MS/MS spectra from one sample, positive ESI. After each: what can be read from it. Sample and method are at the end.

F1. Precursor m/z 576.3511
- main peaks: 110.0713 [C5H8N3+]	116.0706 [C5H10NO2+]	178.1340 [C10H16N3+]	183.1492 [C10H19N2O+]	211.1442 [C11H19N2O2+]	223.1555 [C11H19N4O+]	251.1502 [C12H19N4O2+]	326.2073 [C16H28N3O4+]	576.3509 [C28H46N7O6+ precursor]
- other peaks: 86.0965 [C5H12N+]	95.0603	138.0662 [C6H8N3O+]	166.0610	206.1291 [C11H16N3O+]	229.1547 [C11H21N2O3+]	234.1236	324.2277	433.2936	439.2918 [C22H39N4O5+]	461.2875 [C23H37N6O4+]
Best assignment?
Ion C28H46N7O6+, likely [M+H]+ of C28H45N7O6; structure open. Class: Polypeptides. Confidence 1.00. RT 2.3 min.
Ranked candidates for C28H45N7O6 [M+H]+: CC(C)CC(NC(=O)C1CCCN1C(=O)C(CC(C)C)NC(=O)C(N)Cc1cnc[nH]1)C(=O)N1CCCC1C(=O)O 30%; CC(C)CC(N)C(=O)NC(Cc1cnc[nH]1)C(=O)N1CCCC1C(=O)NC(CC(C)C)C(=O)N1CCCC1C(=O)O (in silico) 4%; not listed 66%

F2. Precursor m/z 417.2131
- main peaks: 120.0808 [C8H10N+]	127.0866 [C6H11N2O+]	155.0815 [C7H11N2O2+]	302.1495 [C16H20N3O3+]
- other peaks: 116.0706 [C5H10NO2+]	217.1338	263.1389 [C14H19N2O3+]	274.1547 [C15H20N3O2+]	417.2134 [C21H29N4O5+ precursor]
Best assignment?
Ion C21H29N4O5+, likely [M+H]+ of C21H28N4O5; structure open. Class: Polypeptides. Confidence 0.99. RT 2.3 min.
Ranked candidates for C21H28N4O5 [M+H]+: NCC(=O)N1CCCC1C(=O)NC(Cc1ccccc1)C(=O)N1CCCC1C(=O)O (in silico) 21%; not listed 79%

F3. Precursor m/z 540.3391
- main peaks: 86.0965 [C5H12N+]	183.1492 [C10H19N2O+]	211.1441 [C11H19N2O2+]	330.2021 [C15H28N3O5+]	427.2552 [C20H35N4O6+]	540.3393 [C26H46N5O7+ precursor]
- other peaks: 98.0601 [C5H8NO+]	126.0550 [C6H8NO2+]	167.1181	195.1127 [C10H15N2O2+]	215.1395 [C10H19N2O3+]	229.1541	233.1497 [C10H21N2O4+]	308.1965 [C16H26N3O3+]	312.1913 [C15H26N3O4+]	326.2071	393.2862	409.2454	421.2807 [C22H37N4O4+]	522.3261
What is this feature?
Ion C26H46N5O7+, likely [M+H]+ of C26H45N5O7; structure open. Confidence 1.00. RT 2.3 min.
Ranked candidates for C26H45N5O7 [M+H]+: CCC(C)C(N)C(=O)N1CCCC1C(=O)N1CCCC1C(=O)NC(CC(C)C)C(=O)NC(C(=O)O)C(C)O 46%; CCC(C)C(N)C(=O)N1CCCC1C(=O)N1CCCC1C(=O)NC(C(=O)NC(C(=O)O)C(C)O)C(C)CC (in silico) 4%; CC(C)CC(N)C(=O)N1CCCC1C(=O)N1CCCC1C(=O)NC(CC(C)C)C(=O)NC(C(=O)O)C(C)O (in silico) 3%; not listed 47%

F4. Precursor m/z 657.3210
- main peaks: 657.3224 [C30H46N6NaO9+ precursor]
- other peaks: 86.0965 [C5H12N+]	118.0865 [C5H12NO2+]	138.0533 [C5H9NNaO2+]	169.1342 [C9H17N2O+]	183.1496	211.1435	230.0905 [C10H13N3NaO2+]	231.0747	235.1061 [C10H16N2NaO3+]	274.1533 [C13H21N3NaO2+]	316.1624	336.1529	344.1585 [C16H23N3NaO4+]	362.1689 [C16H25N3NaO5+]	387.2381	428.2581	429.2608	430.2635 [C17H37N5NaO6+]	441.2141 [C23H29N4O5+]	459.2220 [C21H32N4NaO6+]	484.2916	510.2714	556.2747 [C26H39N5NaO7+]	583.1838	595.3222 [C29H44N6NaO6+ (CH2O3 lost)]	613.2943 [C28H42N6NaO8+ (C2H4O lost)]	639.3118 [C30H44N6NaO8+ (H2O lost)]
Annotation?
Ion C30H46N6NaO9+, likely [M+Na]+ of C30H46N6O9; structure open. Class: Polypeptides. Confidence 0.98. RT 2.3 min.
Ranked candidates for C30H46N6O9 [M+Na]+: CC(C)CC(NC(=O)C1CCCN1C(=O)C1CCC(=O)N1)C(=O)N1CCCC1C(=O)N1CCCC1C(=O)NC(C(=O)O)C(C)O (in silico) 13%; CCC(C)C(NC(=O)C1CCCN1C(=O)C1CCC(=O)N1)C(=O)N1CCCC1C(=O)N1CCCC1C(=O)NC(C(=O)O)C(C)O (in silico) 7%; not listed 80%

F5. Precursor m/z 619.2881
- main peaks: 244.1293 [C10H18N3O4+]	341.1823 [C15H25N4O5+]
- other peaks: 98.0600 [C5H8NO+]	104.0530 [C4H10NS+]	120.0806	126.0552 [C6H8NO2+]	130.0500 [C5H8NO3+]	147.0765 [C5H11N2O3+]	157.0973	167.1183	185.0923	195.1130 [C10H15N2O2+]	206.0998	227.1035	251.1214 [C13H19N2OS+]	279.1158 [C14H19N2O2S+]	324.1553	350.1717 [C17H24N3O5+]	376.1694
What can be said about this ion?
Ion C29H43N6O7S+, likely [M+H]+ of C29H42N6O7S; structure open. Confidence 0.98. RT 2.3 min.
Ranked candidates for C29H42N6O7S [M+H]+: CSCCC(N)C(=O)NC(Cc1ccccc1)C(=O)N1CCCC1C(=O)N1CCCC1C(=O)NC(CCC(N)=O)C(=O)O (in silico) 22%; not listed 78%

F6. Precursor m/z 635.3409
- main peaks: 217.1185 [C9H17N2O4+]	314.1707 [C14H24N3O5+]
- other peaks: 86.0966 [C5H12N+]	98.0602 [C5H8NO+]	126.0551 [C6H8NO2+]	181.0972	183.1496 [C10H19N2O+]	195.1130 [C10H15N2O2+]	199.1075 [C9H15N2O3+]	211.1444 [C11H19N2O2+]	294.1795	296.1603 [C14H22N3O4+]	391.2335	419.2297 [C21H31N4O5+]	427.2562 [C20H35N4O6+]	617.3297 [C30H45N6O8+ (H2O lost)]
Best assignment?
Ion C30H47N6O9+, likely [M+H]+ of C30H46N6O9; structure open. Confidence 0.94. RT 2.4 min.
Ranked candidates for C30H46N6O9 [M+H]+: CC(C)CC(NC(=O)C1CCCN1C(=O)C1CCC(=O)N1)C(=O)N1CCCC1C(=O)N1CCCC1C(=O)NC(C(=O)O)C(C)O (in silico) 13%; CCC(C)C(NC(=O)C1CCCN1C(=O)C1CCC(=O)N1)C(=O)N1CCCC1C(=O)N1CCCC1C(=O)NC(C(=O)O)C(C)O (in silico) 3%; not listed 84%

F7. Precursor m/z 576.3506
- main peaks: 110.0713 [C5H8N3+]	116.0706 [C5H10NO2+]	178.1339 [C10H16N3+]	183.1492 [C10H19N2O+]	211.1442 [C11H19N2O2+]	223.1555 [C11H19N4O+]	251.1502 [C12H19N4O2+]	326.2072 [C16H28N3O4+]	576.3506 [C28H46N7O6+ precursor]
- other peaks: 86.0965 [C5H12N+]	95.0605	138.0662 [C6H8N3O+]	166.0612	206.1288 [C11H16N3O+]	229.1545 [C11H21N2O3+]	234.1232	324.2287	433.2921	439.2907	461.2872 [C23H37N6O4+]
Annotation?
Ion C28H46N7O6+, likely [M+H]+ of C28H45N7O6; structure open. Confidence 1.00. RT 2.4 min.
Ranked candidates for C28H45N7O6 [M+H]+: CC(C)CC(NC(=O)C1CCCN1C(=O)C(CC(C)C)NC(=O)C(N)Cc1cnc[nH]1)C(=O)N1CCCC1C(=O)O 30%; CC(C)CC(N)C(=O)NC(Cc1cnc[nH]1)C(=O)N1CCCC1C(=O)NC(CC(C)C)C(=O)N1CCCC1C(=O)O (in silico) 4%; not listed 66%

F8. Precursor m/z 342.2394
- main peaks: 86.0966 [C5H12N+]	183.1493 [C10H19N2O+]	211.1442 [C11H19N2O2+]	229.1550 [C11H21N2O3+]	342.2394 [C17H32N3O4+ precursor]
- other peaks: 84.0446	116.0706	118.0863 [C5H12NO2+]	132.1019 [C6H14NO2+]	183.1136 [C9H15N2O2+]	197.1282 [C10H17N2O2+]	245.1862 [C12H25N2O3+ (C5H7NO lost)]
Annotation?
diprotin A, CCC(C)C(N)C(=O)N1CCCC1C(=O)NC(C(=O)O)C(C)CC or a close isomer (C17H31N3O4, [M+H]+). Class: Carboxylic acids and derivatives. Confidence 0.96. RT 2.4 min.
Ranked candidates for C17H31N3O4 [M+H]+: diprotin A, CCC(C)C(N)C(=O)N1CCCC1C(=O)NC(C(=O)O)C(C)CC 19%; Leu-Pro-Ile, CCC(C)C(NC(=O)C1CCCN1C(=O)C(N)CC(C)C)C(=O)O 7%; Ile-Pro-Leu, CCC(C)C(N)C(=O)N1CCCC1C(=O)NC(CC(C)C)C(=O)O 6%; Leu-Pro-Leu, CC(C)CC(N)C(=O)N1CCCC1C(=O)NC(CC(C)C)C(=O)O 5%; not listed 63%

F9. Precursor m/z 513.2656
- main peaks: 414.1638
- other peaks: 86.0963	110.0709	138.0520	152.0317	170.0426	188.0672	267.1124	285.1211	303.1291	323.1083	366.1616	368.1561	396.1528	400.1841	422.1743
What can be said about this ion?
Unknown. RT 2.4 min.

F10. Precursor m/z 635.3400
- main peaks: 217.1184 [C9H17N2O4+]	314.1706 [C14H24N3O5+]
- other peaks: 86.0966 [C5H12N+]	98.0602 [C5H8NO+]	126.0551 [C6H8NO2+]	146.0809	167.1180	183.1494 [C10H19N2O+]	195.1135 [C10H15N2O2+]	199.1077 [C9H15N2O3+]	209.0921	211.1082	211.1440 [C11H19N2O2+]	229.1548 [C11H21N2O3+]	230.1575	257.1132	294.1804	296.1600 [C14H22N3O4+]	391.2320 [C19H35O8+]	419.2290	427.2538 [C20H35N4O6+]	617.3301 [C30H45N6O8+ (H2O lost)]
Annotation?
Ion C30H47N6O9+, likely [M+H]+ of C30H46N6O9; structure open. Class: Polypeptides. Confidence 0.94. RT 2.5 min.
Ranked candidates for C30H46N6O9 [M+H]+: CC(C)CC(NC(=O)C1CCCN1C(=O)C1CCC(=O)N1)C(=O)N1CCCC1C(=O)N1CCCC1C(=O)NC(C(=O)O)C(C)O (in silico) 13%; CCC(C)C(NC(=O)C1CCCN1C(=O)C1CCC(=O)N1)C(=O)N1CCCC1C(=O)N1CCCC1C(=O)NC(C(=O)O)C(C)O (in silico) 3%; not listed 84%

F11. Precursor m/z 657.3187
- main peaks: 657.3219 [C30H46N6NaO9+ precursor]
- other peaks: 86.0965 [C5H12N+]	118.0862 [C5H12NO2+]	183.1490 [C10H19N2O+]	184.1533	201.0871 [C8H13N2O4+]	211.1445 [C11H19N2O2+]	235.1052	270.1453 [C12H20N3O4+]	274.1527 [C13H21N3NaO2+]	316.1649	336.1530	362.1686	387.2360	397.2086	427.2554	428.2574	429.2602	430.2624	441.2114	459.2223	463.4581	484.2920	510.2704	556.2740 [C26H39N5NaO7+]	595.3229 [C29H44N6NaO6+ (CH2O3 lost)]	613.2940 [C28H42N6NaO8+ (C2H4O lost)]	639.3098 [C30H44N6NaO8+ (H2O lost)]
What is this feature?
Ion C30H46N6NaO9+, likely [M+Na]+ of C30H46N6O9; structure open. Confidence 0.96. RT 2.5 min.
Ranked candidates for C30H46N6O9 [M+Na]+: CC(C)CC(NC(=O)C1CCCN1C(=O)C1CCC(=O)N1)C(=O)N1CCCC1C(=O)N1CCCC1C(=O)NC(C(=O)O)C(C)O (in silico) 13%; CCC(C)C(NC(=O)C1CCCN1C(=O)C1CCC(=O)N1)C(=O)N1CCCC1C(=O)N1CCCC1C(=O)NC(C(=O)O)C(C)O (in silico) 7%; not listed 80%

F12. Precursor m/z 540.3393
- main peaks: 86.0965 [C5H12N+]	183.1491 [C10H19N2O+]	211.1441 [C11H19N2O2+]	330.2021 [C15H28N3O5+]	427.2550 [C20H35N4O6+]	540.3392 [C26H46N5O7+ precursor]
- other peaks: 98.0600 [C5H8NO+]	126.0549 [C6H8NO2+]	167.1181	167.1539	195.1126 [C10H15N2O2+]	215.1392 [C10H19N2O3+]	229.1546	233.1495 [C10H21N2O4+]	308.1964 [C16H26N3O3+]	312.1913 [C15H26N3O4+]	326.2070	393.2861	409.2460	421.2809 [C22H37N4O4+]	522.3288
What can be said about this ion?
Ion C26H46N5O7+, likely [M+H]+ of C26H45N5O7; structure open. Confidence 1.00. RT 2.5 min.
Ranked candidates for C26H45N5O7 [M+H]+: CCC(C)C(N)C(=O)N1CCCC1C(=O)N1CCCC1C(=O)NC(CC(C)C)C(=O)NC(C(=O)O)C(C)O 46%; CCC(C)C(N)C(=O)N1CCCC1C(=O)N1CCCC1C(=O)NC(C(=O)NC(C(=O)O)C(C)O)C(C)CC (in silico) 4%; CC(C)CC(N)C(=O)N1CCCC1C(=O)N1CCCC1C(=O)NC(CC(C)C)C(=O)NC(C(=O)O)C(C)O (in silico) 3%; not listed 47%

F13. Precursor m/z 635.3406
- main peaks: 217.1184 [C9H17N2O4+]	314.1706 [C14H24N3O5+]
- other peaks: 86.0965 [C5H12N+]	98.0600 [C5H8NO+]	126.0550 [C6H8NO2+]	181.0975	183.1492 [C10H19N2O+]	195.1125 [C10H15N2O2+]	199.1074 [C9H15N2O3+]	211.1441 [C11H19N2O2+]	229.1554	268.1658	294.1801	296.1600 [C14H22N3O4+]	391.2337	419.2288	427.2550 [C20H35N4O6+]	617.3273 [C30H45N6O8+ (H2O lost)]
Best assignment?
Ion C30H47N6O9+, likely [M+H]+ of C30H46N6O9; structure open. Confidence 0.94. RT 2.5 min.
Ranked candidates for C30H46N6O9 [M+H]+: CC(C)CC(NC(=O)C1CCCN1C(=O)C1CCC(=O)N1)C(=O)N1CCCC1C(=O)N1CCCC1C(=O)NC(C(=O)O)C(C)O (in silico) 13%; CCC(C)C(NC(=O)C1CCCN1C(=O)C1CCC(=O)N1)C(=O)N1CCCC1C(=O)N1CCCC1C(=O)NC(C(=O)O)C(C)O (in silico) 3%; not listed 84%

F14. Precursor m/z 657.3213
- main peaks: 556.2748	657.3221 [C30H46N6NaO9+ precursor]
- other peaks: 86.0967 [C5H12N+]	138.0526	183.1491	201.0859	211.1444	230.0897	233.1280	235.1050	274.1538	298.1400	316.1639 [C15H23N3NaO3+]	336.1530	344.1570	362.1700	387.2363	428.2592	429.2601	441.2119	459.2214	484.2896	510.2670	538.2632	595.3221 [C29H44N6NaO6+ (CH2O3 lost)]	613.2971	639.3121 [C30H44N6NaO8+ (H2O lost)]
What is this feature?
Ion C30H46N6NaO9+, likely [M+Na]+ of C30H46N6O9; structure open. Confidence 0.99. RT 2.5 min.
Ranked candidates for C30H46N6O9 [M+Na]+: CC(C)CC(NC(=O)C1CCCN1C(=O)C1CCC(=O)N1)C(=O)N1CCCC1C(=O)N1CCCC1C(=O)NC(C(=O)O)C(C)O (in silico) 13%; CCC(C)C(NC(=O)C1CCCN1C(=O)C1CCC(=O)N1)C(=O)N1CCCC1C(=O)N1CCCC1C(=O)NC(C(=O)O)C(C)O (in silico) 7%; not listed 80%

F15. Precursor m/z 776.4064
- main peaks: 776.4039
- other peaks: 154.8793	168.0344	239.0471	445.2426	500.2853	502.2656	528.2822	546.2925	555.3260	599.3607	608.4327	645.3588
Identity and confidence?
No confident match or formula. RT 2.5 min.

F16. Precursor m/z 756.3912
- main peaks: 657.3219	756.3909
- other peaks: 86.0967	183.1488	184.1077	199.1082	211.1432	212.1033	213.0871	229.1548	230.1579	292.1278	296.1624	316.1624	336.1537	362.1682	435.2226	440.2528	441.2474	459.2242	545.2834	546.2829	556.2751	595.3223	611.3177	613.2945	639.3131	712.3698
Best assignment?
No confident match or formula. RT 2.6 min.

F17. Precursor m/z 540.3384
- main peaks: 86.0966 [C5H12N+]	183.1493 [C10H19N2O+]	211.1442 [C11H19N2O2+]	330.2024 [C15H28N3O5+]	427.2553 [C20H35N4O6+]	540.3399 [C26H46N5O7+ precursor]
- other peaks: 98.0602 [C5H8NO+]	126.0550 [C6H8NO2+]	167.1181 [C9H15N2O+]	195.1130 [C10H15N2O2+]	215.1396 [C10H19N2O3+]	229.1547	233.1498 [C10H21N2O4+]	308.1964 [C16H26N3O3+]	312.1913 [C15H26N3O4+]	326.2072 [C16H28N3O4+]	393.2876	409.2455	421.2802 [C22H37N4O4+]
Best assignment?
Ion C26H46N5O7+, likely [M+H]+ of C26H45N5O7; structure open. Class: Polypeptides. Confidence 1.00. RT 2.6 min.
Ranked candidates for C26H45N5O7 [M+H]+: CCC(C)C(N)C(=O)N1CCCC1C(=O)N1CCCC1C(=O)NC(CC(C)C)C(=O)NC(C(=O)O)C(C)O 46%; CCC(C)C(N)C(=O)N1CCCC1C(=O)N1CCCC1C(=O)NC(C(=O)NC(C(=O)O)C(C)O)C(C)CC (in silico) 4%; CC(C)CC(N)C(=O)N1CCCC1C(=O)N1CCCC1C(=O)NC(CC(C)C)C(=O)NC(C(=O)O)C(C)O (in silico) 3%; not listed 47%

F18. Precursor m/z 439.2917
- main peaks: 183.1493 [C10H19N2O+]	229.1548 [C11H21N2O3+]
- other peaks: 86.0966 [C5H12N+]	116.0706 [C5H10NO2+]	211.1442 [C11H19N2O2+]	324.2280 [C17H30N3O3+]	439.2916 [C22H39N4O5+ precursor]
Which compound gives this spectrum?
Ion C22H39N4O5+, likely [M+H]+ of C22H38N4O5; structure open. Class: Polypeptides. Confidence 0.94. RT 2.6 min.
Ranked candidates for C22H38N4O5 [M+H]+: CC(C)CC(N)C(=O)N1CCCC1C(=O)N1CCCC1C(=O)NC(CC(C)C)C(=O)O 13%; CCC(C)C(N)C(=O)N1CCCC1C(=O)N1CCCC1C(=O)NC(CC(C)C)C(=O)O (in silico) 6%; CCC(C)C(N)C(=O)N1CCCC1C(=O)N1CCCC1C(=O)NC(C(=O)O)C(C)CC (in silico) 5%; CCC(C)C(NC(=O)C1CCCN1C(=O)C1CCCN1C(=O)C(N)CC(C)C)C(=O)O (in silico) 4%; not listed 72%

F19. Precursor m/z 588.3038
- main peaks: 199.1076 [C9H15N2O3+]	217.1336 [C13H17N2O+]	227.1027 [C10H15N2O4+]	229.1183 [C10H17N2O4+]	344.1818 [C15H26N3O6+]
- other peaks: 118.0864	120.0807 [C8H10N+]	183.1128 [C9H15N2O2+]	245.1312	247.1287 [C10H19N2O5+]	326.1710 [C15H24N3O5+]	471.2241	491.2498 [C24H35N4O7+ (C5H7NO lost)]	588.3025 [C29H42N5O8+ precursor]
What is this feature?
Ion C29H42N5O8+, likely [M+H]+ of C29H41N5O8; structure open. Confidence 0.98. RT 2.6 min.
Ranked candidates for C29H41N5O8 [M+H]+: CC(C)C(NC(=O)C(CCC(=O)O)NC(=O)C1CCCN1C(=O)C(Cc1ccccc1)NC(=O)C1CCCN1)C(=O)O (in silico) 18%; CC(C)C(NC(=O)C(CCC(=O)O)NC(=O)C1CCCN1C(=O)C1CCCN1C(=O)C(N)Cc1ccccc1)C(=O)O (in silico) 3%; not listed 79%

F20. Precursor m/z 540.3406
- main peaks: 86.0965 [C5H12N+]	183.1494 [C10H19N2O+]	211.1443 [C11H19N2O2+]	330.2017 [C15H28N3O5+]	427.2568
- other peaks: 98.0599 [C5H8NO+]	112.0869	115.0871	126.0553 [C6H8NO2+]	167.1188	171.1136	195.1129	215.1394 [C10H19N2O3+]	229.1547 [C11H21N2O3+]	233.1500 [C10H21N2O4+]	253.1668	279.9697	295.3088	307.6839	308.1961 [C16H26N3O3+]	312.1909 [C15H26N3O4+]	326.2070	421.2800 [C22H37N4O4+]	443.2943	499.3842
Best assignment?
Ion C26H46N5O7+, likely [M+H]+ of C26H45N5O7; structure open. Confidence 1.00. RT 2.6 min.
Ranked candidates for C26H45N5O7 [M+H]+: CCC(C)C(N)C(=O)N1CCCC1C(=O)N1CCCC1C(=O)NC(CC(C)C)C(=O)NC(C(=O)O)C(C)O 46%; CCC(C)C(N)C(=O)N1CCCC1C(=O)N1CCCC1C(=O)NC(C(=O)NC(C(=O)O)C(C)O)C(C)CC (in silico) 4%; CC(C)CC(N)C(=O)N1CCCC1C(=O)N1CCCC1C(=O)NC(CC(C)C)C(=O)NC(C(=O)O)C(C)O (in silico) 3%; not listed 47%

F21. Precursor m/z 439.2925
- main peaks: 86.0966 [C5H12N+]	116.0706 [C5H10NO2+]	183.1493 [C10H19N2O+]	211.1442 [C11H19N2O2+]	229.1548 [C11H21N2O3+]	324.2281 [C17H30N3O3+]	439.2915 [C22H39N4O5+ precursor]
- other peaks: 98.0602 [C5H8NO+]	126.0551 [C6H8NO2+]	215.1396 [C10H19N2O3+]	326.2072 [C16H28N3O4+]
Identity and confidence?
Ion C22H39N4O5+, likely [M+H]+ of C22H38N4O5; structure open. Confidence 1.00. RT 2.7 min.
Ranked candidates for C22H38N4O5 [M+H]+: CC(C)CC(N)C(=O)N1CCCC1C(=O)NC(CC(C)C)C(=O)N1CCCC1C(=O)O (in silico) 7%; CCC(C)C(N)C(=O)N1CCCC1C(=O)NC(CC(C)C)C(=O)N1CCCC1C(=O)O (in silico) 4%; CCC(C)C(NC(=O)C1CCCN1C(=O)C(N)CC(C)C)C(=O)N1CCCC1C(=O)O (in silico) 3%; not listed 86%

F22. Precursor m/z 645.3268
- main peaks: 86.0966 [C5H12N+]	104.0529 [C4H10NS+]	181.0972 [C9H13N2O2+]	209.0919 [C10H13N2O3+]	217.1372 [C10H21N2OS+]	264.1349 [C13H18N3O3+]	340.1332	425.2216	510.2398
- other peaks: 84.0446 [C4H6NO+]	90.0615	99.9231	155.0828	183.1485 [C10H19N2O+]	199.1083 [C9H15N2O3+]	207.1004 [C10H13N3O2+•]	211.1439 [C11H19N2O2+]	227.1036	229.1010	243.1341 [C11H19N2O4+]	244.1321	245.1314 [C11H21N2O2S+]	288.1923 [C13H26N3O4+]	328.2393 [C20H30N3O+]	341.1819	362.2626 [C21H36N3S+]	453.2183	645.3334 [C28H49N6O9S+ precursor]
Best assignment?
Ion C28H49N6O9S+, likely [M+H]+ of C28H48N6O9S; structure open. Class: Polypeptides. Confidence 0.91. RT 2.7 min.
Ranked candidates for C28H48N6O9S [M+H]+: CCC(C)C(NC(=O)C(CCSC)NC(=O)C1CCCN1C(=O)C(N)CCC(=O)O)C(=O)NCC(=O)NC(C(=O)O)C(C)C 30%; CSCCC(NC(=O)C1CCCN1C(=O)C(N)CCC(=O)O)C(=O)NC(CC(C)C)C(=O)NCC(=O)NC(C(=O)O)C(C)C (in silico) 6%; not listed 64%

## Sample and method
The study covers: Pseudomonas, Bacillus
Instrument: Q Exactive
Preparation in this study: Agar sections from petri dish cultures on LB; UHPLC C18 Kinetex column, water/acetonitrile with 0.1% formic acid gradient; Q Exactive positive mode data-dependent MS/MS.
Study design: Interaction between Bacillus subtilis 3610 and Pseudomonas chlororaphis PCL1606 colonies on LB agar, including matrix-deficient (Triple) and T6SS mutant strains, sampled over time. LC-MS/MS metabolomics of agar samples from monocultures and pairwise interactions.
Run details: time: 96 h; medium: LB agar
Dataset: Pseud Bac timecourse 2
